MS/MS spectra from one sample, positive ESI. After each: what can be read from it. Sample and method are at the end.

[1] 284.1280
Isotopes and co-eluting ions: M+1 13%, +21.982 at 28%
strong (>30%): 185.0711 179.0858 [C14H11+ (loss of C3H7NO3)] 178.0778 [C14H10+•]
medium (5-30%): 213.0656 180.0891 167.0607 95.0860 [C7H11+ (loss of C10H7NO3)] 94.0658 93.0703 [C7H9+ (loss of C10H9NO3)] 70.0657 69.0706 [C5H9+] 67.0549 [C5H7+] 57.0707 [C4H9+] 55.0551 [C4H7+]
ID: Composition C17H18NO3+; not identified further. Class: Fluorenes. Confidence 0.99. RT 461 s. CE 55.

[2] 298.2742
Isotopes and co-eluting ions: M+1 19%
strong (>30%): 179.0858 178.0779 95.0861 [C7H11+] 93.0705 [C7H9+] 83.0862 [C6H11+] 81.0705 [C6H9+] 79.0549 [C6H7+] 72.0451 [C3H6NO+] 69.0706 [C5H9+] 67.0550 [C5H7+] 60.0452 [C2H6NO+] 56.0504 [C3H6N+] 55.0551 [C4H7+]
medium (5-30%): 86.0608 [C4H8NO+]
ID: Composition C18H36NO2+; not identified further. Confidence 1.00. RT 465 s. CE 55.

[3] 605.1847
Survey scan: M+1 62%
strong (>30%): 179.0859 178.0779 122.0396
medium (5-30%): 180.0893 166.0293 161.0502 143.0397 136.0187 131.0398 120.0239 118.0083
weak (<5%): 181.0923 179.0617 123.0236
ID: No confident match or formula. RT 467 s. CE 55.

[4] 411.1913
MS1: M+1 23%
strong (>30%): 179.0858 [C14H11+] 178.0779 [C14H10+•] 84.0814 [C5H10N+]
medium (5-30%): 273.0438 241.0536 180.0890 130.0864 [C6H12NO2+] 129.1025 [C6H13N2O+] 128.0708 [C6H10NO2+] 127.0868 [C6H11N2O+]
weak (<5%): 193.9976 175.9868 136.0187 118.0084
ID: Ion C23H27N2O5+, likely [M+H]+ of C23H26N2O5; structure open. Class: Fluorenes. Confidence 0.97. RT 468 s. CE 55.
Ranked candidates for C23H26N2O5 [M+H]+: 26% CC(=O)NCCCCC(NC(=O)OCC1c2ccccc2-c2ccccc21)C(=O)O; 9% CC(=O)NC(CCCCNC(=O)OCC1c2ccccc2-c2ccccc21)C(=O)O (in silico); 65% not listed

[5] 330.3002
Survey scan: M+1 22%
strong (>30%): 60.0452 [C2H6NO+]
medium (5-30%): 178.0779 104.0711 [C4H10NO2+] 95.0861 [C7H11+] 93.0704 [C7H9+] 86.0607 [C4H8NO+] 83.0861 [C6H11+] 81.0705 [C6H9+] 74.0607 [C3H8NO+] 72.0452 [C3H6NO+] 69.0706 [C5H9+] 67.0550 [C5H7+] 57.0707 [C4H9+] 55.0550 [C4H7+]
ID: Ion C19H40NO3+, likely [M+H]+ of C19H39NO3; structure open. Confidence 0.82. RT 468 s. CE 55.

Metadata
Sample origin: Bacteroides fragilis
MS platform: Thermo Q-Exactive HF
Study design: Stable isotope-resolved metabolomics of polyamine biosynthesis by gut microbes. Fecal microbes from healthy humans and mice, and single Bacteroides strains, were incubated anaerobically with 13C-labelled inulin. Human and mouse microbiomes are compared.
Method: Fmoc-derivatization-LC-HRMS
Treatment: 13C-labelled inulin tracer
Strain: ATCC 25285
Material: microbial cells
Time: 24 h
Study: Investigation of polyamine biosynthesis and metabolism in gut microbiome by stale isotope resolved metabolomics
